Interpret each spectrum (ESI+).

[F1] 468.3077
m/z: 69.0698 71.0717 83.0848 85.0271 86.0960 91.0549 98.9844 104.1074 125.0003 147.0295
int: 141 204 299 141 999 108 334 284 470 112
Diagnostic: 104.1074 choline. C22H46NO7P, [M+H]+: LPC 14:0 or an isomer (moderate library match). The spectrum gives chain length, not branching or attachment site. Compound class: lysophosphatidylcholine. RT = 1.0 min

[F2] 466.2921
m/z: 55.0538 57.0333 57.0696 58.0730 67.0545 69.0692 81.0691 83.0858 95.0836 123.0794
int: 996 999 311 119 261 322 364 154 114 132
Ion formula C22H45NO7P+; adduct and structure open. Class: Glycerophospholipids. Confidence 0.98. RT = 1.6 min

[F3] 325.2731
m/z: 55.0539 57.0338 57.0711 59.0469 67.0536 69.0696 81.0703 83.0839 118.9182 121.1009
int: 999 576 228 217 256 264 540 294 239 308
Ion formula C20H37O3+; adduct and structure open. May be an in-source fragment. Confidence 0.99. RT = 1.7 min

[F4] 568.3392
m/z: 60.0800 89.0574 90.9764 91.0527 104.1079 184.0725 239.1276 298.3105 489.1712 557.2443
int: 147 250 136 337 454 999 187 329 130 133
Fragment formulas: 298.3105 C19H40NO+, 184.0725 C5H15NO4P+, 104.1079 C5H14NO+. Level 3: LPC 22:6 | C30H50NO7P | [M+H]+. The chain is known only by its carbons and double bonds. RT = 1.8 min

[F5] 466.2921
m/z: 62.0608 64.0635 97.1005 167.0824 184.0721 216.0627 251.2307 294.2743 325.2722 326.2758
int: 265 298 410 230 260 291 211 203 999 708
Ion formula C22H45NO7P+; adduct and structure open. Class: Glycerophospholipids. Confidence 0.99. RT = 1.9 min

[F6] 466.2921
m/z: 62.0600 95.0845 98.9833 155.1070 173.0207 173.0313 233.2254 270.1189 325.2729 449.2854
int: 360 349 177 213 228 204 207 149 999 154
Peaks explained: 325.2729 C20H37O3+, 173.0207 C3H10O6P+, 95.0845 C7H11+, 62.0600 C2H8NO+. LPE 17:1, C22H44NO7P, [M+H]+; lysophosphatidylethanolamine by its class-specific fragments. RT = 1.9 min

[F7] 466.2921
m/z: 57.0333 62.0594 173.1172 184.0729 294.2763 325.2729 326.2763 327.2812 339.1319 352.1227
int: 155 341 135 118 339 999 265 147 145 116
Ion formula C22H45NO7P+; adduct and structure open. Class: Glycerophospholipids. Confidence 0.99. RT = 1.9 min

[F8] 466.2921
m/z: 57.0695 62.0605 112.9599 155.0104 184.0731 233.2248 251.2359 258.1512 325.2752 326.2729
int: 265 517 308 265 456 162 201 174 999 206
Main product ions: 325.2752 C20H37O3+, 184.0731 C5H15NO4P+, 62.0605 C2H8NO+. Ion formula C22H45NO7P+; adduct and structure open. Class: Glycerophospholipids. Confidence 0.98. RT = 1.9 min

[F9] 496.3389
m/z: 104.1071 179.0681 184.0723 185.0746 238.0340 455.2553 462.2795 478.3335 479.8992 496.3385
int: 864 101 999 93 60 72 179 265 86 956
Assigned ions: 184.0723 C5H15NO4P+, 104.1071 C5H14NO+. Lipid: LPC 16:0 (C24H50NO7P, [M+H]+). RT = 2.3 min

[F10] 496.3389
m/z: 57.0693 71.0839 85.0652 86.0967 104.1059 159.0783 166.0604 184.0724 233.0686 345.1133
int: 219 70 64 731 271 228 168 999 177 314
lysophosphatidylcholine; LPC 16:0; C24H50NO7P; [M+H]+. RT = 2.3 min

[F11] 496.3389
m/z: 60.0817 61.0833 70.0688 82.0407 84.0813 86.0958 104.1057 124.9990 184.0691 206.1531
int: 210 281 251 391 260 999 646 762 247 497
Main product ions: 206.1531 C13H20NO+, 124.9990 C2H6O4P+, 86.0958 C5H12N+, 84.0813 C5H10N+, 60.0817 C3H10N+. Ion formula C24H51NO7P+; adduct and structure open. Class: Glycerophospholipids. Confidence 1.00. RT = 2.3 min

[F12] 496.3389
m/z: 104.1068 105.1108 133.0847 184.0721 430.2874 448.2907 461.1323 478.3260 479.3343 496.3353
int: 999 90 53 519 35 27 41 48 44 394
Fragments are those of a lysophosphatidylcholine. Mass fits LPC 16:0, C24H50NO7P, as [M+H]+. RT = 2.3 min

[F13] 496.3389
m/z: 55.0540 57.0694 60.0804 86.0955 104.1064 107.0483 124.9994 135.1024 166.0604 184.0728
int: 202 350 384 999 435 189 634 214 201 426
lysophosphatidylcholine; LPC 16:0; C24H50NO7P; [M+H]+. RT = 2.3 min

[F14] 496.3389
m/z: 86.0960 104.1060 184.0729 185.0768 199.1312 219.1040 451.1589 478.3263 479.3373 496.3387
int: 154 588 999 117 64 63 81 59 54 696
Assigned ions: 478.3263 C24H49NO6P+, 184.0729 C5H15NO4P+, 104.1060 C5H14NO+, 86.0960 C5H12N+. [M+H]+ of LPC 16:0, C24H50NO7P (rule-based lipid annotation). RT = 2.3 min

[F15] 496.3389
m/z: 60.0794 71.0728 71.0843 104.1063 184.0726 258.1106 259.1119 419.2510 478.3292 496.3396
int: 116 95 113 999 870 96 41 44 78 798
Fragments are those of a lysophosphatidylcholine. Mass fits LPC 16:0, C24H50NO7P, as [M+H]+. RT = 2.4 min

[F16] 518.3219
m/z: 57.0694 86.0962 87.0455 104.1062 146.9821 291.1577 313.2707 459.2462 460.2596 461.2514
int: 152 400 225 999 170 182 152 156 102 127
[M+Na]+ of C24H50NO7P. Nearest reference: LPC 16:0; the fit is partial. The spectrum gives chain length, not branching or attachment site. Compound class: lysophosphatidylcholine. RT = 2.4 min

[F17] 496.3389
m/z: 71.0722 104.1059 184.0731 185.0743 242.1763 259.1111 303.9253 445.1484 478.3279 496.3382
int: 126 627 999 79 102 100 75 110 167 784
Peaks explained: 478.3279 C24H49NO6P+, 184.0731 C5H15NO4P+. lysophosphatidylcholine; LPC 16:0; C24H50NO7P; [M+H]+. RT = 2.4 min

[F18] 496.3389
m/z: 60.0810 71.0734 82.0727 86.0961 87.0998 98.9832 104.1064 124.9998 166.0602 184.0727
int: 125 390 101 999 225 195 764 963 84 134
C24H50NO7P, seen as [M+H]+: LPC 16:0. Branching and the place of the chain on the backbone are not determined. Class: lysophosphatidylcholine. RT = 2.4 min

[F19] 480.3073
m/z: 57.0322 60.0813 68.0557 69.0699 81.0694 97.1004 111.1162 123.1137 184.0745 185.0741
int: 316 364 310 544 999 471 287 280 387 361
Ion formula C23H47NO7P+; adduct and structure open. Class: Glycerophospholipids. Confidence 0.92. RT = 2.4 min

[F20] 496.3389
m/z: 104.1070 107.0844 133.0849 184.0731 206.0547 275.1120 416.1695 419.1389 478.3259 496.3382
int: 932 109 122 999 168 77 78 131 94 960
Fragments are those of a lysophosphatidylcholine. Mass fits LPC 16:0, C24H50NO7P, as [M+H]+. Branching and the place of the chain on the backbone are not determined. RT = 2.4 min

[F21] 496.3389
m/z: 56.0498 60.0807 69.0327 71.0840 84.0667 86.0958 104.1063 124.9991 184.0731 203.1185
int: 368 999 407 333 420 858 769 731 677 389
Lipid: LPC 16:0 (C24H50NO7P, [M+H]+). Branching and the place of the chain on the backbone are not determined. RT = 2.4 min

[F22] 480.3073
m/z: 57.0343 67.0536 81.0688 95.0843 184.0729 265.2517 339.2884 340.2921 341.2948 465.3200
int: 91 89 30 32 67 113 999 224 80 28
Ion formula C23H47NO7P+; adduct and structure open. Class: Glycerophospholipids. Confidence 1.00. RT = 2.4 min

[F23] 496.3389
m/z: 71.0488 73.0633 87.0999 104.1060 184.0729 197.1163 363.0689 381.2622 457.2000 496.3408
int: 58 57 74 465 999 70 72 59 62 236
Peaks explained: 184.0729 C5H15NO4P+, 104.1060 C5H14NO+. Level 3: LPC 16:0 | C24H50NO7P | [M+H]+. RT = 2.4 min

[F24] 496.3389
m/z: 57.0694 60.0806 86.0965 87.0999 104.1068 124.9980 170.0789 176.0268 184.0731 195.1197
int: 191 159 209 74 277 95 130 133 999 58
Fragments are those of a lysophosphatidylcholine. Mass fits LPC 16:0, C24H50NO7P, as [M+H]+. RT = 2.4 min

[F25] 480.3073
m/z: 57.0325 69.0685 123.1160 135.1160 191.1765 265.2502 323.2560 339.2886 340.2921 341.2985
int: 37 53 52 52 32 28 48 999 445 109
Assigned ions: 339.2886 C21H39O3+, 123.1160 C9H15+. Lipid: LPE 18:1 (C23H46NO7P, [M+H]+). RT = 2.4 min

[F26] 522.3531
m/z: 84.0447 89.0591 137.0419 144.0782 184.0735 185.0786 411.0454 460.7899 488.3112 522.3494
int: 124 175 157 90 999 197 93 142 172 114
Lipid: LPC 18:1 (C26H52NO7P, [M+H]+). The chain is known only by its carbons and double bonds. RT = 2.6 min

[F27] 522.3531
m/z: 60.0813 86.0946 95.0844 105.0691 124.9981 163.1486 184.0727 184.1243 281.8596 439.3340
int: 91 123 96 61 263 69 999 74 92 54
Ion formula C26H53NO7P+; adduct and structure open. Class: Glycerophospholipids. Confidence 1.00. RT = 2.6 min

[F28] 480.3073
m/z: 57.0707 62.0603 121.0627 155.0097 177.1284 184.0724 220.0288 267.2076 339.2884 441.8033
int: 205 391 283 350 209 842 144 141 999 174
Ion formula C23H47NO7P+; adduct and structure open. Class: Glycerophospholipids. Confidence 0.92. RT = 2.7 min

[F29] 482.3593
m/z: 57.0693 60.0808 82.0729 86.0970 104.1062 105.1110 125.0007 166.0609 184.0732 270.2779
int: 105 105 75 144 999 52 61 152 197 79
C24H52NO6P, [M+H]+: LPC O-16:0 or an isomer (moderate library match). Belongs to ether lysophosphatidylcholine. RT = 2.8 min

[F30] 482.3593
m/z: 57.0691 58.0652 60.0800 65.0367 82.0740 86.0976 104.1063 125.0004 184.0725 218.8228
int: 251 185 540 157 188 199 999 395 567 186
C24H52NO6P, [M+H]+: LPC O-16:0 or an isomer (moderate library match). (ether lysophosphatidylcholine). RT = 2.9 min

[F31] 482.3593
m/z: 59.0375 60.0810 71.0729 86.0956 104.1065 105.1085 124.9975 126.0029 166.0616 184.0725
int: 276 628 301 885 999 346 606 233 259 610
Level 3: C24H52NO6P | [M+H]+ | LPC O-16:0 or isomer. Compound class: ether lysophosphatidylcholine. RT = 2.9 min

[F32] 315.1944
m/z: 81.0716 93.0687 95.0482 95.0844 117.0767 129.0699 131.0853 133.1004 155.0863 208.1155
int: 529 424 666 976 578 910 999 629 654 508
Ion formula C20H27O3+; adduct and structure open. Confidence 0.96. RT = 3.3 min

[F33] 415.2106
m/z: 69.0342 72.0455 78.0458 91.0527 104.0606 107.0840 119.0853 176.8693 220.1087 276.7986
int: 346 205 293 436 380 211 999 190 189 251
Ion formula C24H31O6+; adduct and structure open. Confidence 0.95. RT = 3.4 min.
Candidates, with the chance of each: Schizandrin, COc1cc2c(c(OC)c1OC)-c1c(cc(OC)c(OC)c1OC)CC(C)(O)C(C)C2 as [M+H-H2O]+ (0.25); CCc1ccc(C2OC3COC(c4ccc(CC)cc4)OC3C(C(O)CO)O2)cc1 as [M+H]+ (0.05); Dimethyldibenzylidene sorbitol, Cc1ccc(C2OC3COC(c4ccc(C)c(C)c4)OC3C(C(O)CO)O2)cc1C as [M+H]+ (0.04); something else (0.66)

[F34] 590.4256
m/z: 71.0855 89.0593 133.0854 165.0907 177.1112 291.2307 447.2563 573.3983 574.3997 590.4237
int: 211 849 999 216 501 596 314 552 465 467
Likely formula C31H56O9 ([M+NH4]+, ion C31H60NO9+). Confidence 0.74. RT = 4.2 min.
Candidates for C31H56O9 [M+NH4]+, with the chance of each: CCCCCCC(C)(C)c1ccc(OCCOCCOCCOCCOCCOCCOCCOCCO)cc1 (0.19); CCCCCCCCCc1ccc(OCCOCCOCCOCCOCCOCCOCCOCCO)cc1 (0.18); something else (0.63)

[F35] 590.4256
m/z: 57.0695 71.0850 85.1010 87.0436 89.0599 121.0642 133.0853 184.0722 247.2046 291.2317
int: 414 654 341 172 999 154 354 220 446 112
Ion formula C31H60NO9+; adduct and structure open. Class: Phenol ethers. Confidence 1.00. RT = 4.2 min

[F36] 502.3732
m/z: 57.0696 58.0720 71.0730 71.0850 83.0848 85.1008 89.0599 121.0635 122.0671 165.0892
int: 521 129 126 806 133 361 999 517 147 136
Fragments: 71.0850 C5H11+, 57.0696 C4H9+. Ion formula C27H52NO7+; adduct and structure open. Confidence 0.94. RT = 4.3 min.
Candidates for C27H48O7 [M+NH4]+, with the chance of each: CCCCCCCCCc1ccc(OCCOCCOCCOCCOCCOCCO)cc1 (0.38); CCCCCCCCCc1ccccc1OCCOCCOCCOCCOCCOCCO (0.23); CCCCCCC(C)(C)c1ccc(OCCOCCOCCOCCOCCOCCO)cc1 (0.06); something else (0.33)

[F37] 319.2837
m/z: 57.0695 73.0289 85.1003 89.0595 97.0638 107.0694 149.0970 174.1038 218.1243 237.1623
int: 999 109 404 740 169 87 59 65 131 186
Fragment formulas: 97.0638 C6H9O+, 85.1003 C6H13+, 57.0695 C4H9+. Likely formula C18H38O4 ([M+H]+, ion C18H39O4+). Class: Organooxygen compounds. Confidence 0.97. RT = 4.9 min.
Candidates for C18H38O4 [M+H]+, with the chance of each: Triethylene Glycol Monododecyl Ether, CCCCCCCCCCCCOCCOCCOCCO (0.30); something else (0.70)

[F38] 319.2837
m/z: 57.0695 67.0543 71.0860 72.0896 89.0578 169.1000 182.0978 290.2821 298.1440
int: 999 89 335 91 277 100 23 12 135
Likely formula C18H38O4 ([M+H]+, ion C18H39O4+). Confidence 0.90. RT = 4.9 min.
Candidates for C18H38O4 [M+H]+, with the chance of each: Triethylene Glycol Monododecyl Ether, CCCCCCCCCCCCOCCOCCOCCO (0.30); something else (0.70)

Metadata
Species: Tunicata
Mass spectrometer: 6545 Q-TOF LC/MS
Preparation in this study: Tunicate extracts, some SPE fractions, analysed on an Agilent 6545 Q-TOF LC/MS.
Method: Agilent 6545 Q-TOF LC/MS
Material: tunicate
Title: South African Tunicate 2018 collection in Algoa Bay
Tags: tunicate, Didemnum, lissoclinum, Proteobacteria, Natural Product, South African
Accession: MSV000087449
